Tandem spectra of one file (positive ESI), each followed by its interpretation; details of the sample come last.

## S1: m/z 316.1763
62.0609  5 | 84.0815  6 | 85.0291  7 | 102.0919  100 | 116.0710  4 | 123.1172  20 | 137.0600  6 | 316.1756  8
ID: The ion is C15H26NO6+. Confidence 0.99. tR 8.3 min.
Peak formulas, by exact mass: 62.0609 C2H8NO+; 84.0815 C5H10N+; 85.0291 C4H5O2+; 102.0919 C5H12NO+; 116.0710 C5H10NO2+; 123.1172 C9H15+; 137.0600 C8H9O2+; 316.1756 C15H26NO6+ precursor

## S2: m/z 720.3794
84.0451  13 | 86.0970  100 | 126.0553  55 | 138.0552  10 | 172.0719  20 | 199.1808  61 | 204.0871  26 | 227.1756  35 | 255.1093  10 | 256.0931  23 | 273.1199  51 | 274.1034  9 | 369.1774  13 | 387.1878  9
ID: Likely formula C30H53N7O13 ([M+H]+, ion C30H54N7O13+). Class: Polypeptides. Confidence 0.93. tR 8.0 min.
Peak formulas, by exact mass: 84.0451 C4H6NO+; 86.0970 C5H12N+; 126.0553 C6H8NO2+; 138.0552 C7H8NO2+; 172.0719 C6H10N3O3+; 199.1808 C11H23N2O+; 204.0871 C8H14NO5+; 227.1756 C12H23N2O2+; 256.0931 C10H14N3O5+

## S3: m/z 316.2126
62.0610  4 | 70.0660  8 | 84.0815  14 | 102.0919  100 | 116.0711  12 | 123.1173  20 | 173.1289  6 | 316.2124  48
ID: Likely formula C16H29NO5 ([M+H]+, ion C16H30NO5+). Class: Fatty Acyls. Confidence 0.94. tR 8.2 min.
Peak formulas, by exact mass: 62.0610 C2H8NO+; 70.0660 C4H8N+; 84.0815 C5H10N+; 102.0919 C5H12NO+; 116.0711 C5H10NO2+; 123.1173 C9H15+; 316.2124 C16H30NO5+ precursor
Chance of each structure for C16H29NO5 [M+H]+: COC(=O)CCC(=O)OCCN1C(C)(C)CC(O)CC1(C)C: 0.10; CC1(C)CC(OC(=O)CCCC(=O)O)CC(C)(C)N1CCO (in silico): 0.04; COC(=O)CCC(=O)OC1CC(C)(C)N(CCO)C(C)(C)C1 (in silico): 0.04; none of these: 0.82

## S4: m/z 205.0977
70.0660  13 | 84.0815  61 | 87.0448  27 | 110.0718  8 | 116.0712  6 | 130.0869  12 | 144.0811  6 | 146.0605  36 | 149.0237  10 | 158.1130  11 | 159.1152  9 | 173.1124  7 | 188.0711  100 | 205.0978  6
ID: The ion is C11H13N2O2+. Confidence 1.00. tR 8.1 min.
Peak formulas, by exact mass: 70.0660 C4H8N+; 84.0815 C5H10N+; 87.0448 C4H7O2+; 116.0712 C5H10NO2+ loss of C6H3N; 144.0811 C10H10N+ loss of CH3NO2; 146.0605 C9H8NO+ loss of C2H5NO; 188.0711 C11H10NO2+ loss of NH3; 205.0978 C11H13N2O2+ precursor

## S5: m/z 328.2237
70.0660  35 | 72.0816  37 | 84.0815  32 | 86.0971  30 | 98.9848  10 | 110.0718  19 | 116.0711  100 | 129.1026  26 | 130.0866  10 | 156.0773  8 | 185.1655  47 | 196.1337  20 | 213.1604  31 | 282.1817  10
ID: Likely formula C16H29N3O4 ([M+H]+, ion C16H30N3O4+). Confidence 0.95. tR 8.3 min.
Peak formulas, by exact mass: 70.0660 C4H8N+; 72.0816 C4H10N+; 84.0815 C5H10N+; 86.0971 C5H12N+; 110.0718 C5H8N3+; 116.0711 C5H10NO2+; 129.1026 C6H13N2O+; 130.0866 C6H12NO2+; 156.0773 C6H10N3O2+; 185.1655 C10H21N2O+; 196.1337 C11H18NO2+; 213.1604 C11H21N2O2+; 282.1817 C14H24N3O3+ loss of C2H6O

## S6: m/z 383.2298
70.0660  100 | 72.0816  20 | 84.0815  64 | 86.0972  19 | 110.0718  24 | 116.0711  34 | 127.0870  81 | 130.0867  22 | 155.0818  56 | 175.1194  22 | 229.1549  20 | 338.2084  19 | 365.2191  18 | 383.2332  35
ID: Likely formula C18H30N4O5 ([M+H]+, ion C18H31N4O5+). Class: Polypeptides. Confidence 0.97. tR 8.4 min.
Peak formulas, by exact mass: 70.0660 C4H8N+; 72.0816 C4H10N+; 84.0815 C5H10N+; 86.0972 C5H12N+; 110.0718 C5H8N3+; 116.0711 C5H10NO2+; 127.0870 C6H11N2O+; 130.0867 C6H12NO2+; 155.0818 C7H11N2O2+; 175.1194 C6H15N4O2+; 229.1549 C11H21N2O3+; 338.2084 C17H28N3O4+ loss of CH3NO; 365.2191 C18H29N4O4+ loss of H2O; 383.2332 C18H31N4O5+ precursor

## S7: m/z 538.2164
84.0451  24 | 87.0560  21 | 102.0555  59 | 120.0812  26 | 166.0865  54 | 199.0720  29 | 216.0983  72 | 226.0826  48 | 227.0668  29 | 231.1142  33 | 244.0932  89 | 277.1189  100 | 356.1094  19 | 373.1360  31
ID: Likely formula C23H31N5O10 ([M+H]+, ion C23H32N5O10+). Class: Polypeptides. Confidence 0.99. tR 8.4 min.
Peak formulas, by exact mass: 84.0451 C4H6NO+; 87.0560 C3H7N2O+; 102.0555 C4H8NO2+; 120.0812 C8H10N+; 166.0865 C9H12NO2+; 199.0720 C8H11N2O4+; 216.0983 C8H14N3O4+; 226.0826 C9H12N3O4+; 227.0668 C9H11N2O5+; 231.1142 C13H15N2O2+; 244.0932 C9H14N3O5+; 277.1189 C14H17N2O4+; 356.1094 C14H18N3O8+; 373.1360 C14H21N4O8+
Chance of each structure for C23H31N5O10 [M+H]+: NC(=O)CC(N)C(=O)NC(CCC(=O)O)C(=O)NC(CCC(=O)O)C(=O)NC(Cc1ccccc1)C(=O)O (in silico): 0.12; none of these: 0.88

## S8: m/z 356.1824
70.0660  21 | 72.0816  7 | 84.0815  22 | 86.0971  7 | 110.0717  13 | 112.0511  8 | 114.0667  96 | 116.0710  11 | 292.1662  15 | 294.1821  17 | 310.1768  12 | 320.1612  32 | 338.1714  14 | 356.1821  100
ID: The ion is C16H26N3O6+. Confidence 0.98. tR 7.9 min.
Peak formulas, by exact mass: 70.0660 C4H8N+; 72.0816 C4H10N+; 84.0815 C5H10N+; 86.0971 C5H12N+; 110.0717 C5H8N3+; 112.0511 C4H6N3O+; 114.0667 C4H8N3O+; 292.1662 C15H22N3O3+ loss of CH2O2 + H2O; 294.1821 C15H24N3O3+ loss of CH2O3; 310.1768 C15H24N3O4+ loss of CH2O2; 320.1612 C16H22N3O4+ loss of 2 H2O; 338.1714 C16H24N3O5+ loss of H2O; 356.1821 C16H26N3O6+ precursor

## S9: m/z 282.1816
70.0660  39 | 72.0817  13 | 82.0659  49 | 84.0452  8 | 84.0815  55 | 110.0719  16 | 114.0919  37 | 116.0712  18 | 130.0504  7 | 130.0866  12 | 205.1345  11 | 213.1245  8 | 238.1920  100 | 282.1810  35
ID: Tentative composition C14H24N3O3+. This ion alone may not settle the call. Confidence 0.70. tR 7.9 min.
Peak formulas, by exact mass: 70.0660 C4H8N+; 72.0817 C4H10N+; 82.0659 C5H8N+; 84.0452 C4H6NO+; 84.0815 C5H10N+; 110.0719 C5H8N3+; 114.0919 C6H12NO+; 116.0712 C5H10NO2+; 130.0504 C5H8NO3+; 130.0866 C6H12NO2+; 205.1345 C12H17N2O+ loss of C2H7NO2; 213.1245 C10H17N2O3+ loss of C4H7N; 238.1920 C13H24N3O+ loss of CO2; 282.1810 C14H24N3O3+ precursor

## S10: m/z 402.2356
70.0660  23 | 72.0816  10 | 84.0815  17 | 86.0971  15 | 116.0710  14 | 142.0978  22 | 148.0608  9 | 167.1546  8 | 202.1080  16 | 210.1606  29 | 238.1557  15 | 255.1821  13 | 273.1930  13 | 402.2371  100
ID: Likely formula C17H31N5O6 ([M+H]+, ion C17H32N5O6+). Confidence 0.94. tR 8.3 min.
Peak formulas, by exact mass: 70.0660 C4H8N+; 72.0816 C4H10N+; 84.0815 C5H10N+; 86.0971 C5H12N+; 116.0710 C5H10NO2+; 142.0978 C6H12N3O+; 148.0608 C5H10NO4+; 167.1546 C10H19N2+; 202.1080 C9H16NO4+; 210.1606 C11H20N3O+; 238.1557 C12H20N3O2+; 255.1821 C12H23N4O2+; 273.1930 C12H25N4O3+; 402.2371 C17H32N5O6+ precursor

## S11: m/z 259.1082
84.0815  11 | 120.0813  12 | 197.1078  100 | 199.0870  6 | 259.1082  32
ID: Tentative composition C14H15N2O3+. Confidence 0.83. tR 8.4 min.
Peak formulas, by exact mass: 84.0815 C5H10N+; 120.0813 C8H10N+; 197.1078 C13H13N2+ loss of CH2O3; 199.0870 C12H11N2O+ loss of C2H4O2; 259.1082 C14H15N2O3+ precursor

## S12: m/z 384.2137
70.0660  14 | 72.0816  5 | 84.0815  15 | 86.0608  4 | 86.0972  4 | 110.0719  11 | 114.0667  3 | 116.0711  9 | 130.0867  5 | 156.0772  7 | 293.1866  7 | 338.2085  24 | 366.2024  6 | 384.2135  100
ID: Likely formula C18H29N3O6 ([M+H]+, ion C18H30N3O6+). Confidence 0.72. tR 8.3 min.
Peak formulas, by exact mass: 70.0660 C4H8N+; 72.0816 C4H10N+; 84.0815 C5H10N+; 86.0608 C4H8NO+; 86.0972 C5H12N+; 110.0719 C5H8N3+; 114.0667 C4H8N3O+; 116.0711 C5H10NO2+; 130.0867 C6H12NO2+; 156.0772 C6H10N3O2+; 293.1866 C16H25N2O3+ loss of C2H5NO3; 338.2085 C17H28N3O4+ loss of CH2O2; 366.2024 C18H28N3O5+ loss of H2O; 384.2135 C18H30N3O6+ precursor
Chance of each structure for C18H29N3O6 [M+H]+: CCCNC(=O)C1OC1C(=O)NC(C(=O)N1CCCC1C(=O)O)C(C)CC: 0.19; none of these: 0.81

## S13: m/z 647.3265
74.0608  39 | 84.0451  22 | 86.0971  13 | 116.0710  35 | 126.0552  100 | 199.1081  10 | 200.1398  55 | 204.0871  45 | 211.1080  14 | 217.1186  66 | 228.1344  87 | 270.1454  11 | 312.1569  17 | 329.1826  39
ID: Likely formula C27H46N6O12 ([M+H]+, ion C27H47N6O12+). Confidence 1.00. tR 7.9 min.
Peak formulas, by exact mass: 74.0608 C3H8NO+; 84.0451 C4H6NO+; 86.0971 C5H12N+; 116.0710 C5H10NO2+; 126.0552 C6H8NO2+; 199.1081 C9H15N2O3+; 200.1398 C9H18N3O2+; 204.0871 C8H14NO5+; 211.1080 C10H15N2O3+; 217.1186 C9H17N2O4+; 228.1344 C10H18N3O3+; 270.1454 C12H20N3O4+; 312.1569 C14H22N3O5+
Chance of each structure for C27H46N6O12 [M+H]+: CC(=O)NC1C(NC(=O)CC(N)C(=O)NC(CC(C)C)C(=O)NC(C(=O)N2CCCC2C(=O)O)C(C)O)OC(CO)C(O)C1O (in silico): 0.09; CC(=O)NC1C(OC(C)C(NC(=O)C(CC(C)C)NC(=O)C(N)CC(N)=O)C(=O)N2CCCC2C(=O)O)OC(CO)C(O)C1O (in silico): 0.03; none of these: 0.88

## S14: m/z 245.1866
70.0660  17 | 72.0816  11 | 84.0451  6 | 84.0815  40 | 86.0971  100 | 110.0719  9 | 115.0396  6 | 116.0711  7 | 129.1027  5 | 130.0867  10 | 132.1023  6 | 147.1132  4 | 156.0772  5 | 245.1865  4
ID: Likely formula C12H24N2O3 ([M+H]+, ion C12H25N2O3+). Class: Carboxylic acids and derivatives. Confidence 0.98. tR 8.5 min.
Peak formulas, by exact mass: 70.0660 C4H8N+; 72.0816 C4H10N+; 84.0451 C4H6NO+; 84.0815 C5H10N+; 86.0971 C5H12N+; 115.0396 C5H7O3+; 116.0711 C5H10NO2+; 129.1027 C6H13N2O+; 130.0867 C6H12NO2+; 132.1023 C6H14NO2+; 147.1132 C6H15N2O2+ loss of C6H10O; 245.1865 C12H25N2O3+ precursor

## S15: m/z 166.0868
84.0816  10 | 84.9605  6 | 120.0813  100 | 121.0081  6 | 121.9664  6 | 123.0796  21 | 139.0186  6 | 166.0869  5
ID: The ion is C9H12NO2+. May be an in-source fragment. Confidence 1.00. tR 8.5 min.
Peak formulas, by exact mass: 84.0816 C5H10N+ loss of C4H2O2; 120.0813 C8H10N+ loss of CH2O2; 166.0869 C9H12NO2+ precursor

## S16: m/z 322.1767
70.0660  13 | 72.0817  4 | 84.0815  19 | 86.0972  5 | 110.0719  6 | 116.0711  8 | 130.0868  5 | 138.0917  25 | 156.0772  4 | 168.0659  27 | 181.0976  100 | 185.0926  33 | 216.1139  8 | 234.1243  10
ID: Tentative composition C16H24N3O4+. Confidence 0.59. tR 8.4 min.
Peak formulas, by exact mass: 70.0660 C4H8N+; 72.0817 C4H10N+; 84.0815 C5H10N+; 86.0972 C5H12N+; 110.0719 C5H8N3+; 116.0711 C5H10NO2+; 130.0868 C6H12NO2+; 138.0917 C8H12NO+; 156.0772 C6H10N3O2+; 168.0659 C8H10NO3+; 181.0976 C9H13N2O2+; 185.0926 C8H13N2O3+; 216.1139 C12H14N3O+; 234.1243 C12H16N3O2+ loss of C4H8O2

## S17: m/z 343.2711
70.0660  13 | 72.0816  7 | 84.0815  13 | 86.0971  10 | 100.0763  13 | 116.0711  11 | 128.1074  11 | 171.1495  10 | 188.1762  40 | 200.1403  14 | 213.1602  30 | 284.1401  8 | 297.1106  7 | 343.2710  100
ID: Likely formula C17H34N4O3 ([M+H]+, ion C17H35N4O3+). Confidence 0.76. tR 7.8 min.
Peak formulas, by exact mass: 70.0660 C4H8N+; 72.0816 C4H10N+; 84.0815 C5H10N+; 86.0971 C5H12N+; 100.0763 C5H10NO+; 116.0711 C5H10NO2+; 128.1074 C7H14NO+; 171.1495 C9H19N2O+; 188.1762 C9H22N3O+; 200.1403 C9H18N3O2+; 213.1602 C11H21N2O2+; 343.2710 C17H35N4O3+ precursor

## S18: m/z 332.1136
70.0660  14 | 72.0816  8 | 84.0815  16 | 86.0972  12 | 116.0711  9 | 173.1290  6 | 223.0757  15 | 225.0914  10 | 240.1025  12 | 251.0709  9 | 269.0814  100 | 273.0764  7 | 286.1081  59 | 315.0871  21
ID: The ion is C17H18NO6+. Confidence 0.99. tR 8.6 min.
Peak formulas, by exact mass: 70.0660 C4H8N+; 72.0816 C4H10N+; 84.0815 C5H10N+; 86.0972 C5H12N+; 116.0711 C5H10NO2+; 223.0757 C15H11O2+; 225.0914 C15H13O2+; 240.1025 C15H14NO2+ loss of C2H4O4; 251.0709 C16H11O3+ loss of CH7NO3; 269.0814 C16H13O4+ loss of CH5NO2; 273.0764 C15H13O5+ loss of C2H5NO; 286.1081 C16H16NO4+ loss of CH2O2; 315.0871 C17H15O6+ loss of NH3

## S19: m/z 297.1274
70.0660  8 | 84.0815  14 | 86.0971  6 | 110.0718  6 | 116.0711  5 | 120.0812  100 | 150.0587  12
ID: Level 3: C14H20N2O3S | [M+H]+ | H-Phe-Met-OH or isomer | CSCCC(NC(=O)C(N)Cc1ccccc1)C(=O)O. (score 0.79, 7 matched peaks). tR 8.6 min.
Peak formulas, by exact mass: 70.0660 C4H8N+; 84.0815 C5H10N+; 86.0971 C5H12N+; 120.0812 C8H10N+; 150.0587 C5H12NO2S+

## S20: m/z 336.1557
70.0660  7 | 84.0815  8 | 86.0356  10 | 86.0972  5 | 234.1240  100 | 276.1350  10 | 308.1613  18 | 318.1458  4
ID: Likely formula C16H21N3O5 ([M+H]+, ion C16H22N3O5+). Confidence 0.79. tR 8.4 min.
Peak formulas, by exact mass: 70.0660 C4H8N+; 84.0815 C5H10N+; 86.0972 C5H12N+; 234.1240 C12H16N3O2+; 276.1350 C14H18N3O3+ loss of C2H4O2; 308.1613 C15H22N3O4+ loss of CO; 318.1458 C16H20N3O4+ loss of H2O

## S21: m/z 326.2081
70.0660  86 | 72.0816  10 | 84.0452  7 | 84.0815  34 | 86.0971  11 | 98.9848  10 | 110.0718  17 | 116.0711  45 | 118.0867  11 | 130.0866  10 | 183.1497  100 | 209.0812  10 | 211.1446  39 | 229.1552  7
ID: Likely formula C16H27N3O4 ([M+H]+, ion C16H28N3O4+). Confidence 0.98. tR 8.2 min.
Peak formulas, by exact mass: 70.0660 C4H8N+; 72.0816 C4H10N+; 84.0452 C4H6NO+; 84.0815 C5H10N+; 86.0971 C5H12N+; 110.0718 C5H8N3+; 116.0711 C5H10NO2+; 118.0867 C5H12NO2+; 130.0866 C6H12NO2+; 183.1497 C10H19N2O+; 209.0812 C11H13O4+; 211.1446 C11H19N2O2+; 229.1552 C11H21N2O3+ loss of C5H7NO
Chance of each structure for C16H27N3O4 [M+H]+: Pro-Ile-Pro, CCC(C)C(NC(=O)C1CCCN1)C(=O)N1CCCC1C(=O)O: 0.13; Ile-Pro-Pro, CCC(C)C(N)C(=O)N1CCCC1C(=O)N1CCCC1C(=O)O: 0.08; none of these: 0.79

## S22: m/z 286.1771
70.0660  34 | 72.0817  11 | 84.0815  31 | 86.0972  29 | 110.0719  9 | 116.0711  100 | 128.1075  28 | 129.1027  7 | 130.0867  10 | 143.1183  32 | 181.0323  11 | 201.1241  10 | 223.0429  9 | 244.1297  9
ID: Likely formula C13H23N3O4 ([M+H]+, ion C13H24N3O4+). Class: Carboxylic acids and derivatives. Confidence 0.95. tR 8.1 min.
Peak formulas, by exact mass: 70.0660 C4H8N+; 72.0817 C4H10N+; 84.0815 C5H10N+; 86.0972 C5H12N+; 110.0719 C5H8N3+; 116.0711 C5H10NO2+; 128.1075 C7H14NO+; 129.1027 C6H13N2O+; 130.0867 C6H12NO2+; 143.1183 C7H15N2O+; 201.1241 C9H17N2O3+ loss of C4H7NO; 244.1297 C10H18N3O4+ loss of C3H6
Chance of each structure for C13H23N3O4 [M+H]+: Gly-Ile-Pro, CCC(C)C(NC(=O)CN)C(=O)N1CCCC1C(=O)O: 0.33; CC(C)CC(N)C(=O)NCC(=O)N1CCCC1C(=O)O: 0.04; Gly-Leu-Pro, CC(C)CC(NC(=O)CN)C(=O)N1CCCC1C(=O)O: 0.04; none of these: 0.59

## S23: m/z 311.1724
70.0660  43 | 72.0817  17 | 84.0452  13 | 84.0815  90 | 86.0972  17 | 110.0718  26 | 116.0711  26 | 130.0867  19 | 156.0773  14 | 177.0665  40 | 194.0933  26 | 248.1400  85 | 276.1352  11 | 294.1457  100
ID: The ion is C14H23N4O4+. Confidence 0.98. tR 8.5 min.
Peak formulas, by exact mass: 70.0660 C4H8N+; 72.0817 C4H10N+; 84.0452 C4H6NO+; 84.0815 C5H10N+; 86.0972 C5H12N+; 110.0718 C5H8N3+; 116.0711 C5H10NO2+; 130.0867 C6H12NO2+; 156.0773 C6H10N3O2+; 177.0665 C9H9N2O2+; 194.0933 C9H12N3O2+; 248.1400 C13H18N3O2+ loss of CH5NO2; 276.1352 C14H18N3O3+ loss of H2O + NH3; 294.1457 C14H20N3O4+ loss of NH3

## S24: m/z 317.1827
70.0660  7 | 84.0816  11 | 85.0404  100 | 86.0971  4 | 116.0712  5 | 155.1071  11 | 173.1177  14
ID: Formula C13H24N4O5 ([M+H]+), rings plus double bonds: 4. No structure assigned. tR 8.6 min.
Peak formulas, by exact mass: 70.0660 C4H8N+; 84.0816 C5H10N+; 85.0404 C3H5N2O+; 86.0971 C5H12N+; 116.0712 C5H10NO2+; 155.1071 C9H15O2+; 173.1177 C9H17O3+

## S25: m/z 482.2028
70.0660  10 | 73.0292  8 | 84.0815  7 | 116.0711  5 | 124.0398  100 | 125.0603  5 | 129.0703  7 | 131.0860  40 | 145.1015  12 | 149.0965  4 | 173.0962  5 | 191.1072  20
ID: The ion is C23H32NO10+. Confidence 0.98. tR 7.9 min.
Peak formulas, by exact mass: 70.0660 C4H8N+; 73.0292 C3H5O2+; 84.0815 C5H10N+; 116.0711 C5H10NO2+; 124.0398 C6H6NO2+; 125.0603 C7H9O2+; 129.0703 C10H9+; 131.0860 C10H11+; 145.1015 C11H13+; 149.0965 C10H13O+; 173.0962 C12H13O+; 191.1072 C12H15O2+

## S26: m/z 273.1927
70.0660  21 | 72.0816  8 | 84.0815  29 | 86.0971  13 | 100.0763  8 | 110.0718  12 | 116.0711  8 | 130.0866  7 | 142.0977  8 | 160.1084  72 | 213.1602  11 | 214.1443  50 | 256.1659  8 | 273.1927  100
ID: Likely formula C12H24N4O3 ([M+H]+, ion C12H25N4O3+). Confidence 0.97. tR 8.4 min.
Peak formulas, by exact mass: 70.0660 C4H8N+; 72.0816 C4H10N+; 84.0815 C5H10N+; 86.0971 C5H12N+; 100.0763 C5H10NO+; 110.0718 C5H8N3+; 116.0711 C5H10NO2+; 130.0866 C6H12NO2+; 142.0977 C6H12N3O+; 160.1084 C6H14N3O2+; 213.1602 C11H21N2O2+ loss of CH4N2O; 214.1443 C11H20NO3+ loss of CH5N3; 256.1659 C12H22N3O3+ loss of NH3; 273.1927 C12H25N4O3+ precursor

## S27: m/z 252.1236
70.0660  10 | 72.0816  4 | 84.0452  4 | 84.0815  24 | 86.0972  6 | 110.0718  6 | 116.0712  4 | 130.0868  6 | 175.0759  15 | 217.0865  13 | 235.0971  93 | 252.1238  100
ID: The ion is C13H18NO4+. Confidence 1.00. tR 8.0 min.
Peak formulas, by exact mass: 70.0660 C4H8N+; 72.0816 C4H10N+; 84.0452 C4H6NO+; 84.0815 C5H10N+; 86.0972 C5H12N+; 116.0712 C5H10NO2+; 130.0868 C6H12NO2+; 175.0759 C11H11O2+ loss of C2H7NO2; 217.0865 C13H13O3+ loss of H2O + NH3; 235.0971 C13H15O4+ loss of NH3; 252.1238 C13H18NO4+ precursor

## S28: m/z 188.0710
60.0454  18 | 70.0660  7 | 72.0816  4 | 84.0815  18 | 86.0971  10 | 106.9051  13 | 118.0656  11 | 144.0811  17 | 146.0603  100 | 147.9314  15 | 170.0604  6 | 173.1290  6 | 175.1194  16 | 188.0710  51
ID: The ion is C11H10NO2+. Confidence 1.00. tR 8.3 min.
Peak formulas, by exact mass: 118.0656 C8H8N+ loss of C3H2O2; 144.0811 C10H10N+ loss of CO2; 146.0603 C9H8NO+ loss of C2H2O; 170.0604 C11H8NO+ loss of H2O; 188.0710 C11H10NO2+ precursor

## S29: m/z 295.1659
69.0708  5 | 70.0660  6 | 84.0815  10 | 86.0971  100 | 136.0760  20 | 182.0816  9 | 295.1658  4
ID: [M+H]+ of C15H22N2O4: H-Leu-Tyr-OH, CC(C)CC(N)C(=O)NC(Cc1ccc(O)cc1)C(=O)O, or an isomer much like it. Confidence 0.96. tR 8.5 min.
Peak formulas, by exact mass: 69.0708 C5H9+; 70.0660 C4H8N+; 84.0815 C5H10N+; 86.0971 C5H12N+; 136.0760 C8H10NO+; 182.0816 C9H12NO3+; 295.1658 C15H23N2O4+ precursor
Chance of each structure for C15H22N2O4 [M+H]+: H-Leu-Tyr-OH, CC(C)CC(N)C(=O)NC(Cc1ccc(O)cc1)C(=O)O: 0.46; Ile-Tyr, CCC(C)C(N)C(=O)NC(Cc1ccc(O)cc1)C(=O)O: 0.07; none of these: 0.47

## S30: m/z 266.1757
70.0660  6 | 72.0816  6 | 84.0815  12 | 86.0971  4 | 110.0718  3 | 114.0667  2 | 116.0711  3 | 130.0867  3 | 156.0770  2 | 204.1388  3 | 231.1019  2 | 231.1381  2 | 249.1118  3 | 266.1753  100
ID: The ion is C15H24NO3+. Confidence 0.92. tR 8.7 min.
Peak formulas, by exact mass: 70.0660 C4H8N+; 72.0816 C4H10N+; 84.0815 C5H10N+; 86.0971 C5H12N+; 116.0711 C5H10NO2+; 130.0867 C6H12NO2+; 204.1388 C13H18NO+ loss of C2H6O2; 231.1381 C15H19O2+ loss of H2O + NH3; 266.1753 C15H24NO3+ precursor

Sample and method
Species: Mus musculus
Acquired on: Q-Exactive
Study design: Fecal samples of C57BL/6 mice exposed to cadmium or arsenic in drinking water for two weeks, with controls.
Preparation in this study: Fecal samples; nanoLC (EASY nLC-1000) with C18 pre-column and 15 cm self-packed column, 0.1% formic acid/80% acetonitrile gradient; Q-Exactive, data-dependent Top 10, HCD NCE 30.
Run details: time: 2 weeks exposure; strain: C57BL/6; method: nanoLC Q-Exactive positive DDA; medium: drinking water; material: feces
Study: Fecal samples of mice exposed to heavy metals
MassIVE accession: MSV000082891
